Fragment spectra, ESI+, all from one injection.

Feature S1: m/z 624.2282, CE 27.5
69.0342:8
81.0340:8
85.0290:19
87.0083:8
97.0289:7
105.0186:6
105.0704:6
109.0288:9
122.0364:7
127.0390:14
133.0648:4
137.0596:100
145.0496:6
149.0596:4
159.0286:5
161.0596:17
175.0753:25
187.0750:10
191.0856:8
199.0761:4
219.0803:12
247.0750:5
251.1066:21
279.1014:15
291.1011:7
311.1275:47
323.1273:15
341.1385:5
Ion C29H38NO14+, likely [M+NH4]+ of C29H34O14; structure open. Class: 2-arylbenzofuran flavonoids. Confidence 0.96.
Peaks:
- 69.0342 C4H5O+
- 81.0340 C5H5O+
- 85.0290 C4H5O2+
- 87.0083 C3H3O3+
- 97.0289 C5H5O2+
- 105.0186 C3H5O4+
- 105.0704 C8H9+
- 109.0288 C6H5O2+
- 127.0390 C6H7O3+
- 133.0648 C9H9O+
- 137.0596 C8H9O2+
- 145.0496 C6H9O4+
- 149.0596 C9H9O2+
- 159.0286 C6H7O5+
- 161.0596 C10H9O2+
- 175.0753 C11H11O2+
- 187.0750 C12H11O2+
- 191.0856 C15H11+
- 199.0761 C13H11O2+
- 219.0803 C16H11O+
- 247.0750 C17H11O2+
- 251.1066 C17H15O2+
- 279.1014 C18H15O3+
- 291.1011 C19H15O3+
- 311.1275 C19H19O4+
- 323.1273 C20H19O4+
- 341.1385 C20H21O5+

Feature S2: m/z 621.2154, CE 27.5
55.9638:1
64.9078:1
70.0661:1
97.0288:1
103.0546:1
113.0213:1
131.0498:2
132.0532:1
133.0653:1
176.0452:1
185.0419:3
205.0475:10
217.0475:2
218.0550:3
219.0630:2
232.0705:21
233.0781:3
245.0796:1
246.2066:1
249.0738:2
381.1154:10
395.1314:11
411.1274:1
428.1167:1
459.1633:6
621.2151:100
Ion C28H38NaO14+, likely [M+Na]+ of C28H38O14; structure open. Confidence 0.95.
Candidates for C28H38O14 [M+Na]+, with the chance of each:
- 0.44 COc1cc(C=CCO)cc(OC)c1OC(CO)C(O)c1cc(OC)c(OC2OC(CO)C(O)C(O)C2O)c(OC)c1
- 0.04 COc1cc(C(O)C(COC2OC(CO)C(O)C(O)C2O)Oc2c(OC)cc(CC=CO)cc2OC)cc(OC)c1O
- 0.04 COc1cc(OC(CO)C(O)c2cc(OC)c(OC3OC(CO)C(O)C(O)C3O)c(OC)c2)c(OC)cc1C=CCO
- 0.48 something else
Peaks:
- 103.0546 C8H7+
- 113.0213 C3H6NaO3+
- 131.0498 C9H7O+
- 133.0653 C9H9O+
- 185.0419 C6H10NaO5+
- 205.0475 C9H10NaO4+
- 217.0475 C10H10NaO4+
- 218.0550 C10H11NaO4+•
- 219.0630 C10H12NaO4+
- 232.0705 C11H13NaO4+•
- 233.0781 C11H14NaO4+
- 245.0796 C12H14NaO4+
- 249.0738 C11H14NaO5+
- 381.1154 C16H22NaO9+
- 395.1314 C17H24NaO9+
- 411.1274 C17H24NaO10+
- 459.1633 C22H28NaO9+
- 621.2151 precursor

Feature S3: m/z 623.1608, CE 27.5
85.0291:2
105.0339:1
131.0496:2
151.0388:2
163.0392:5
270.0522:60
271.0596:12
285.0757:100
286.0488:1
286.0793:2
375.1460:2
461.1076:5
Ion C28H31O16+, likely [M+H]+ of C28H30O16; structure open. Class: Flavonoids. Confidence 0.98.
Peaks:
- 163.0392 C9H7O3+
- 270.0522 C15H10O5+•
- 271.0596 C15H11O5+
- 285.0757 C16H13O5+
- 461.1076 C22H21O11+

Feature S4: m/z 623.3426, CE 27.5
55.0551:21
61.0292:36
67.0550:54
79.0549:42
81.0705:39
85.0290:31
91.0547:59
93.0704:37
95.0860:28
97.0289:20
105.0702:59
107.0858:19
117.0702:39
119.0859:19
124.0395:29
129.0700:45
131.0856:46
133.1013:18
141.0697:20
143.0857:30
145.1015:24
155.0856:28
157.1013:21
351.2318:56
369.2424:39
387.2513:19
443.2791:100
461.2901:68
Composition C33H51O11+; not identified further. Confidence 0.97.
Peaks:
- 55.0551 C4H7+
- 61.0292 C2H5O2+
- 67.0550 C5H7+
- 79.0549 C6H7+
- 81.0705 C6H9+
- 85.0290 C4H5O2+
- 91.0547 C7H7+
- 93.0704 C7H9+
- 95.0860 C7H11+
- 97.0289 C5H5O2+
- 105.0702 C8H9+
- 107.0858 C8H11+
- 117.0702 C9H9+
- 119.0859 C9H11+
- 129.0700 C10H9+
- 131.0856 C10H11+
- 133.1013 C10H13+
- 141.0697 C11H9+
- 143.0857 C11H11+
- 145.1015 C11H13+
- 155.0856 C12H11+
- 157.1013 C12H13+
- 351.2318 C24H31O2+
- 369.2424 C24H33O3+
- 443.2791 C27H39O5+
- 461.2901 C27H41O6+

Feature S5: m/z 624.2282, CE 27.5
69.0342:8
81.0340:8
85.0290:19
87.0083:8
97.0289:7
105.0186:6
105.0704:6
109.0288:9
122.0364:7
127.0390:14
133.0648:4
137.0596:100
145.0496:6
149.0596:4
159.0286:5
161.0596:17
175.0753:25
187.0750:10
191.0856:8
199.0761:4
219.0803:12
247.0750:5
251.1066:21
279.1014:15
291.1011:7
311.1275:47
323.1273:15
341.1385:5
Ion C29H38NO14+, likely [M+NH4]+ of C29H34O14; structure open. Class: 2-arylbenzofuran flavonoids. Confidence 0.96.
Peaks:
- 69.0342 C4H5O+
- 81.0340 C5H5O+
- 85.0290 C4H5O2+
- 87.0083 C3H3O3+
- 97.0289 C5H5O2+
- 105.0186 C3H5O4+
- 105.0704 C8H9+
- 109.0288 C6H5O2+
- 127.0390 C6H7O3+
- 133.0648 C9H9O+
- 137.0596 C8H9O2+
- 145.0496 C6H9O4+
- 149.0596 C9H9O2+
- 159.0286 C6H7O5+
- 161.0596 C10H9O2+
- 175.0753 C11H11O2+
- 187.0750 C12H11O2+
- 191.0856 C15H11+
- 199.0761 C13H11O2+
- 219.0803 C16H11O+
- 247.0750 C17H11O2+
- 251.1066 C17H15O2+
- 279.1014 C18H15O3+
- 291.1011 C19H15O3+
- 311.1275 C19H19O4+
- 323.1273 C20H19O4+
- 341.1385 C20H21O5+

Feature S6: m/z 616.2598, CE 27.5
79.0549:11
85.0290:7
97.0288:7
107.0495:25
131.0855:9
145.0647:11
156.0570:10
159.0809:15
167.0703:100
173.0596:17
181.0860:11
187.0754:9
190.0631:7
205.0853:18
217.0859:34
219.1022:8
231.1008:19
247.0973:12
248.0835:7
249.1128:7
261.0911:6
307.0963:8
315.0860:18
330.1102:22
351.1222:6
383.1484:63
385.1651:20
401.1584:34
Ion C28H42NO14+, likely [M+NH4]+ of C28H38O14; structure open. Confidence 0.99.
Peaks:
- 79.0549 C6H7+
- 85.0290 C4H5O2+
- 97.0288 C5H5O2+
- 107.0495 C7H7O+
- 131.0855 C10H11+
- 145.0647 C10H9O+
- 159.0809 C11H11O+
- 167.0703 C9H11O3+
- 173.0596 C11H9O2+
- 181.0860 C10H13O3+
- 187.0754 C12H11O2+
- 205.0853 C12H13O3+
- 217.0859 C13H13O3+
- 219.1022 C13H15O3+
- 247.0973 C14H15O4+
- 249.1128 C14H17O4+
- 261.0911 C18H13O2+
- 307.0963 C19H15O4+
- 315.0860 C17H15O6+
- 330.1102 C18H18O6+•

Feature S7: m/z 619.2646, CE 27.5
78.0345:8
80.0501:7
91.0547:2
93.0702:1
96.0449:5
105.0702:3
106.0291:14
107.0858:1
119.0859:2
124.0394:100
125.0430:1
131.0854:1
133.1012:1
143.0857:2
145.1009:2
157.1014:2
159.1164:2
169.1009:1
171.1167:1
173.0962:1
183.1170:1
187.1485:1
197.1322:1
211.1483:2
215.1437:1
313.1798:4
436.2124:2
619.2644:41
Composition C34H39N2O9+; not identified further. Class: Prenol lipids. Confidence 0.99.
Peaks:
- 78.0345 C5H4N+
- 80.0501 C5H6N+
- 96.0449 C5H6NO+
- 106.0291 C6H4NO+
- 124.0394 C6H6NO2+
- 313.1798 C20H25O3+
- 619.2644 precursor

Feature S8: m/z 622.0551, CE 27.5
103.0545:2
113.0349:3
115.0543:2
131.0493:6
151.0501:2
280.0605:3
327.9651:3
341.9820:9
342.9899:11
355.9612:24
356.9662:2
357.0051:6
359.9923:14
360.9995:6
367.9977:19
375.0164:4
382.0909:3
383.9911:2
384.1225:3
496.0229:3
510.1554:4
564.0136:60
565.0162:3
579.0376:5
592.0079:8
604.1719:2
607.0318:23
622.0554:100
No confident match or formula.

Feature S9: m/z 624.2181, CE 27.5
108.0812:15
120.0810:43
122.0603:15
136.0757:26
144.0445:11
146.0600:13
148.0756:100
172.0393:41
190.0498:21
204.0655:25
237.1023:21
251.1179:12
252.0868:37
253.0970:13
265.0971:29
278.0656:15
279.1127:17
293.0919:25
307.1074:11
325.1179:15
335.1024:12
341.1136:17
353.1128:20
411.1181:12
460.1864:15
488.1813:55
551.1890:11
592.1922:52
Ion C31H34N3O11+, likely [M+H]+ of C31H33N3O11; structure open. Confidence 0.91.
Peaks:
- 108.0812 C7H10N+
- 120.0810 C8H10N+
- 122.0603 C7H8NO+
- 136.0757 C8H10NO+
- 144.0445 C9H6NO+
- 146.0600 C9H8NO+
- 148.0756 C9H10NO+
- 172.0393 C10H6NO2+
- 190.0498 C10H8NO3+
- 204.0655 C11H10NO3+
- 237.1023 C15H13N2O+
- 251.1179 C16H15N2O+
- 252.0868 C12H14NO5+
- 253.0970 C15H13N2O2+
- 265.0971 C16H13N2O2+
- 278.0656 C13H12NO6+
- 279.1127 C17H15N2O2+
- 293.0919 C17H13N2O3+
- 307.1074 C18H15N2O3+
- 325.1179 C18H17N2O4+
- 335.1024 C19H15N2O4+
- 341.1136 C18H17N2O5+
- 353.1128 C19H17N2O5+
- 411.1181 C21H19N2O7+
- 460.1864 C26H26N3O5+
- 488.1813 C27H26N3O6+
- 551.1890 C28H29N3O9+•
- 592.1922 C30H30N3O10+ loss of CH4O

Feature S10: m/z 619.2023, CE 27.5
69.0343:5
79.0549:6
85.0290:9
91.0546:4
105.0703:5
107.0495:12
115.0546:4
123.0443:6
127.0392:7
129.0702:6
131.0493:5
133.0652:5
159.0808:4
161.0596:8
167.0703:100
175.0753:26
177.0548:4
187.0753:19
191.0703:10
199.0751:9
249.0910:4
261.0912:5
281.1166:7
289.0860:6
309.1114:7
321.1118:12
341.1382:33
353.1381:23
Composition C30H35O14+; not identified further. Class: 2-arylbenzofuran flavonoids. Confidence 0.98.
Peaks:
- 69.0343 C4H5O+
- 79.0549 C6H7+
- 85.0290 C4H5O2+
- 105.0703 C8H9+
- 107.0495 C7H7O+
- 115.0546 C9H7+
- 123.0443 C7H7O2+
- 127.0392 C6H7O3+
- 129.0702 C10H9+
- 131.0493 C9H7O+
- 133.0652 C9H9O+
- 159.0808 C11H11O+
- 161.0596 C10H9O2+
- 167.0703 C9H11O3+
- 175.0753 C11H11O2+
- 177.0548 C10H9O3+
- 187.0753 C12H11O2+
- 191.0703 C11H11O3+
- 199.0751 C13H11O2+
- 249.0910 C17H13O2+
- 261.0912 C18H13O2+
- 281.1166 C18H17O3+
- 289.0860 C19H13O3+
- 321.1118 C20H17O4+
- 341.1382 C20H21O5+
- 353.1381 C21H21O5+

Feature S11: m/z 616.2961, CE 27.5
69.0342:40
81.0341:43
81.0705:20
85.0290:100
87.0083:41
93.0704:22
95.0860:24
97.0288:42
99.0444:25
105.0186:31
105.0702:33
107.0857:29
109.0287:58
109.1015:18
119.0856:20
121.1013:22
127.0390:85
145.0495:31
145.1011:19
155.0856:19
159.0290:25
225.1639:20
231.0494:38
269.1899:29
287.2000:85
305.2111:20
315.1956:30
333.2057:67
Ion C29H46NO13+, likely [M+NH4]+ of C29H42O13; structure open. Confidence 0.97.
Peaks:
- 69.0342 C4H5O+
- 81.0341 C5H5O+
- 81.0705 C6H9+
- 85.0290 C4H5O2+
- 87.0083 C3H3O3+
- 93.0704 C7H9+
- 95.0860 C7H11+
- 97.0288 C5H5O2+
- 99.0444 C5H7O2+
- 105.0186 C3H5O4+
- 105.0702 C8H9+
- 107.0857 C8H11+
- 109.0287 C6H5O2+
- 109.1015 C8H13+
- 119.0856 C9H11+
- 121.1013 C9H13+
- 127.0390 C6H7O3+
- 145.0495 C6H9O4+
- 145.1011 C11H13+
- 155.0856 C12H11+
- 159.0290 C6H7O5+
- 225.1639 C17H21+
- 231.0494 C9H11O7+
- 269.1899 C19H25O+
- 287.2000 C19H27O2+
- 305.2111 C19H29O3+
- 315.1956 C20H27O3+
- 333.2057 C20H29O4+

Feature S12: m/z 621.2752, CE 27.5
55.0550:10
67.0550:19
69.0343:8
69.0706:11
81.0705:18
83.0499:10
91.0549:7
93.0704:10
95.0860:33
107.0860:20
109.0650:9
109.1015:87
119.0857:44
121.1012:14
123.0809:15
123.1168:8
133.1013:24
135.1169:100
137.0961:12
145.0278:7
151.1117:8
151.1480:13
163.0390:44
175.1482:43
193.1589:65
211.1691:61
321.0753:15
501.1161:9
Ion C28H45O15+, likely [M+H]+ of C28H44O15; structure open. Class: Fatty Acyls. Confidence 0.93.
Peaks:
- 55.0550 C4H7+
- 67.0550 C5H7+
- 69.0343 C4H5O+
- 69.0706 C5H9+
- 81.0705 C6H9+
- 83.0499 C5H7O+
- 91.0549 C7H7+
- 93.0704 C7H9+
- 95.0860 C7H11+
- 107.0860 C8H11+
- 109.0650 C7H9O+
- 109.1015 C8H13+
- 119.0857 C9H11+
- 121.1012 C9H13+
- 123.0809 C8H11O+
- 123.1168 C9H15+
- 133.1013 C10H13+
- 135.1169 C10H15+
- 137.0961 C9H13O+
- 145.0278 C9H5O2+
- 151.1117 C10H15O+
- 151.1480 C11H19+
- 163.0390 C9H7O3+
- 175.1482 C13H19+
- 193.1589 C13H21O+
- 211.1691 C13H23O2+
- 321.0753 C19H13O5+

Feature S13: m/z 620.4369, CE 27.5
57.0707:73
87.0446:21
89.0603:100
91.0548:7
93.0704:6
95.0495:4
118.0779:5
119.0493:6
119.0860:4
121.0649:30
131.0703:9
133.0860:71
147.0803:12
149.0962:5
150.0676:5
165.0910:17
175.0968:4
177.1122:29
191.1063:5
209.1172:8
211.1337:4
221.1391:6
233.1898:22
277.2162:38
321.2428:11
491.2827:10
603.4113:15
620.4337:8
Ion C32H62NO10+, likely [M+NH4]+ of C32H58O10; structure open. Confidence 0.99.
Candidates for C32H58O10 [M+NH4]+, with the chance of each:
- 0.48 Igepal CA, CC(C)(C)CC(C)(C)c1ccc(OCCOCCOCCOCCOCCOCCOCCOCCOCCO)cc1
- 0.10 CCCCCCCCc1ccc(OCCOCCOCCOCCOCCOCCOCCOCCOCCO)cc1
- 0.42 something else
Peaks:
- 57.0707 C4H9+
- 87.0446 C4H7O2+
- 89.0603 C4H9O2+
- 91.0548 C7H7+
- 93.0704 C7H9+
- 95.0495 C6H7O+
- 119.0493 C8H7O+
- 119.0860 C9H11+
- 121.0649 C8H9O+
- 131.0703 C6H11O3+
- 133.0860 C6H13O3+
- 147.0803 C10H11O+
- 149.0962 C10H13O+
- 165.0910 C10H13O2+
- 177.1122 C8H17O4+
- 191.1063 C12H15O2+
- 209.1172 C12H17O3+
- 211.1337 C12H19O3+
- 221.1391 C10H21O5+
- 233.1898 C16H25O+
- 277.2162 C18H29O2+
- 321.2428 C20H33O3+
- 603.4113 C32H59O10+ loss of NH3
- 620.4337 precursor

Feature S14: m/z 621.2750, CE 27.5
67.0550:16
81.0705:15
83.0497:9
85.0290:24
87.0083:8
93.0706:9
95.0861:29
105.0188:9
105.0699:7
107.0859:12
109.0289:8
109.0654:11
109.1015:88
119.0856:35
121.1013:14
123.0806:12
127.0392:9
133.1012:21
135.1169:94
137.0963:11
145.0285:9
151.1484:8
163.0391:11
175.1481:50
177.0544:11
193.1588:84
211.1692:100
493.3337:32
Ion C28H45O15+, likely [M+H]+ of C28H44O15; structure open. Confidence 0.94.
Peaks:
- 67.0550 C5H7+
- 81.0705 C6H9+
- 83.0497 C5H7O+
- 85.0290 C4H5O2+
- 87.0083 C3H3O3+
- 93.0706 C7H9+
- 95.0861 C7H11+
- 105.0188 C3H5O4+
- 105.0699 C8H9+
- 107.0859 C8H11+
- 109.0289 C6H5O2+
- 109.0654 C7H9O+
- 109.1015 C8H13+
- 119.0856 C9H11+
- 121.1013 C9H13+
- 123.0806 C8H11O+
- 127.0392 C6H7O3+
- 133.1012 C10H13+
- 135.1169 C10H15+
- 137.0963 C9H13O+
- 145.0285 C9H5O2+
- 151.1484 C11H19+
- 163.0391 C9H7O3+
- 175.1481 C13H19+
- 177.0544 C10H9O3+
- 193.1588 C13H21O+
- 211.1692 C13H23O2+

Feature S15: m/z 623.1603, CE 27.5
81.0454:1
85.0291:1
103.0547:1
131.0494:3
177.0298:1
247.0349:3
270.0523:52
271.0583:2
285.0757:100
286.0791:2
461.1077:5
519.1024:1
Ion C28H31O16+, likely [M+H]+ of C28H30O16; structure open. Confidence 0.98.
Peaks:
- 270.0523 C15H10O5+•
- 285.0757 C16H13O5+
- 461.1077 C22H21O11+

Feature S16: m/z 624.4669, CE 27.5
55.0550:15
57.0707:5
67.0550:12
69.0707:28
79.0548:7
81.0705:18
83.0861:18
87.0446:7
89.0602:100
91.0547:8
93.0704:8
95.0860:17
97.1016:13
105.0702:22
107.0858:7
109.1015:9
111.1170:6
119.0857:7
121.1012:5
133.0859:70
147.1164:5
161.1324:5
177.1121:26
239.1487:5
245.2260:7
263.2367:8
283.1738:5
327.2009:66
Ion C32H66NO10+, likely [M+NH4]+ of C32H62O10; structure open. Confidence 0.97.
Peaks:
- 55.0550 C4H7+
- 57.0707 C4H9+
- 67.0550 C5H7+
- 69.0707 C5H9+
- 79.0548 C6H7+
- 81.0705 C6H9+
- 83.0861 C6H11+
- 87.0446 C4H7O2+
- 89.0602 C4H9O2+
- 91.0547 C7H7+
- 93.0704 C7H9+
- 95.0860 C7H11+
- 97.1016 C7H13+
- 105.0702 C8H9+
- 107.0858 C8H11+
- 109.1015 C8H13+
- 111.1170 C8H15+
- 119.0857 C9H11+
- 121.1012 C9H13+
- 133.0859 C6H13O3+
- 147.1164 C11H15+
- 161.1324 C12H17+
- 177.1121 C8H17O4+
- 239.1487 C10H23O6+
- 245.2260 C18H29+
- 263.2367 C18H31O+
- 327.2009 C14H31O8+

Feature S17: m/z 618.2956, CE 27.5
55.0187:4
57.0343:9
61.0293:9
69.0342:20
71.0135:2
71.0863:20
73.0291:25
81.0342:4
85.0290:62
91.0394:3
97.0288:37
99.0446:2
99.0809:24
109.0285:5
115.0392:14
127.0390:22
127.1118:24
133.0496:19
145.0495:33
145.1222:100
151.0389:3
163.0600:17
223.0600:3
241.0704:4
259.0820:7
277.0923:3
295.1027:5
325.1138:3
Ion C25H48NO16+, likely [M+NH4]+ of C25H44O16; structure open. Confidence 0.99.
Peaks:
- 55.0187 C3H3O+
- 57.0343 C3H5O+
- 61.0293 C2H5O2+
- 69.0342 C4H5O+
- 71.0863 C5H11+
- 73.0291 C3H5O2+
- 85.0290 C4H5O2+
- 97.0288 C5H5O2+
- 99.0809 C6H11O+
- 109.0285 C6H5O2+
- 115.0392 C5H7O3+
- 127.0390 C6H7O3+
- 127.1118 C8H15O+
- 133.0496 C5H9O4+
- 145.0495 C6H9O4+
- 145.1222 C8H17O2+
- 163.0600 C6H11O5+
- 259.0820 C11H15O7+
- 295.1027 C11H19O9+

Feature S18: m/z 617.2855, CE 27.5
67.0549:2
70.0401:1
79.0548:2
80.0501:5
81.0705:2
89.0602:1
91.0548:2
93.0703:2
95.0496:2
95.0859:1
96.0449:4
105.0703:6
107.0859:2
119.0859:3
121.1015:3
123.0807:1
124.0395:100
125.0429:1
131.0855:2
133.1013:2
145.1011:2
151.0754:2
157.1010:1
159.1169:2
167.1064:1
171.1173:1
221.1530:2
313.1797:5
Composition C35H41N2O8+; not identified further. Class: Prenol lipids. Confidence 0.97.
Peaks:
- 80.0501 C5H6N+
- 105.0703 C8H9+
- 124.0395 C6H6NO2+
- 313.1797 C20H25O3+

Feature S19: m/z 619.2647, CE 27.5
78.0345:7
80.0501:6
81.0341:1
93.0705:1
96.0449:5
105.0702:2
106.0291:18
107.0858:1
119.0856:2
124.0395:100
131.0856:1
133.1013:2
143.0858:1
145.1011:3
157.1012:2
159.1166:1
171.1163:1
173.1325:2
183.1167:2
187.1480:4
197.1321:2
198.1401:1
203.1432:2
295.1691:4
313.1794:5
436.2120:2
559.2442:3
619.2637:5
Composition C34H39N2O9+; not identified further. Class: Prenol lipids. Confidence 0.99.
Peaks:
- 78.0345 C5H4N+
- 80.0501 C5H6N+
- 96.0449 C5H6NO+
- 106.0291 C6H4NO+
- 124.0395 C6H6NO2+
- 295.1691 C20H23O2+
- 313.1794 C20H25O3+
- 619.2637 precursor

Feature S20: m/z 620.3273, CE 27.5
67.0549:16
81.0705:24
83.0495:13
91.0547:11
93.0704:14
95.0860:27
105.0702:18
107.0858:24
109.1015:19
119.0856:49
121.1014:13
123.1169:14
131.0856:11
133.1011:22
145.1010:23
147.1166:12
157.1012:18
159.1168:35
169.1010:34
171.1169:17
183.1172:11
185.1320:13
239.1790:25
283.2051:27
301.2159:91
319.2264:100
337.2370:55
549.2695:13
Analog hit: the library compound | C=C1C(OC2OC(CO)C(O)C(O)C2O)CC2C(C)(C)C(O)CCC2(C)C1CCC(C)=CCOC(=O)CC(=O)O | [M+NH4]+ | delta +31.9898 | +O2. 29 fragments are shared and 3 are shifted. Likely C29H46O13, observed as [M+NH4]+. The scaffold is a hypothesis.
Peaks:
- 67.0549 C5H7+
- 81.0705 C6H9+
- 91.0547 C7H7+
- 93.0704 C7H9+
- 95.0860 C7H11+
- 105.0702 C8H9+
- 107.0858 C8H11+
- 109.1015 C8H13+
- 119.0856 C9H11+
- 121.1014 C9H13+
- 123.1169 C9H15+
- 131.0856 C10H11+
- 133.1011 C10H13+
- 145.1010 C11H13+
- 147.1166 C11H15+
- 157.1012 C12H13+
- 159.1168 C12H15+
- 169.1010 C13H13+
- 171.1169 C13H15+
- 185.1320 C14H17+
- 301.2159 C20H29O2+
- 319.2264 C20H31O3+
- 337.2370 C20H33O4+

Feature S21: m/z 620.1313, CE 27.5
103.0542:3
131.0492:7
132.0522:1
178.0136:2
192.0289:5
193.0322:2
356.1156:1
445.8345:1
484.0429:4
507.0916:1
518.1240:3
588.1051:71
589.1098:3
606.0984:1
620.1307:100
No annotation.

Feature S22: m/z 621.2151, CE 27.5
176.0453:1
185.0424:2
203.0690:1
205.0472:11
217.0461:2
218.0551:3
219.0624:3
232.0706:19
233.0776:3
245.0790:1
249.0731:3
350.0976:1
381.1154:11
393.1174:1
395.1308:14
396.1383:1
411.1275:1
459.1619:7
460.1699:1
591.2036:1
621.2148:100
Ion C28H38NaO14+, likely [M+Na]+ of C28H38O14; structure open. Class: Lignan glycosides. Confidence 0.97.
Candidates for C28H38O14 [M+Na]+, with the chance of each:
- 0.44 COc1cc(C=CCO)cc(OC)c1OC(CO)C(O)c1cc(OC)c(OC2OC(CO)C(O)C(O)C2O)c(OC)c1
- 0.04 COc1cc(C(O)C(COC2OC(CO)C(O)C(O)C2O)Oc2c(OC)cc(CC=CO)cc2OC)cc(OC)c1O
- 0.04 COc1cc(OC(CO)C(O)c2cc(OC)c(OC3OC(CO)C(O)C(O)C3O)c(OC)c2)c(OC)cc1C=CCO
- 0.48 something else
Peaks:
- 185.0424 C6H10NaO5+
- 205.0472 C9H10NaO4+
- 218.0551 C10H11NaO4+•
- 219.0624 C10H12NaO4+
- 232.0706 C11H13NaO4+•
- 245.0790 C12H14NaO4+
- 249.0731 C11H14NaO5+
- 381.1154 C16H22NaO9+
- 395.1308 C17H24NaO9+
- 459.1619 C22H28NaO9+
- 621.2148 precursor

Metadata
Organism listed for the study: Scutellaria barbata
Mass spectrometer: Q Exactive
Dataset: Reference metabolome of Scutellaria barbata, several tissues, redundant spectra removed
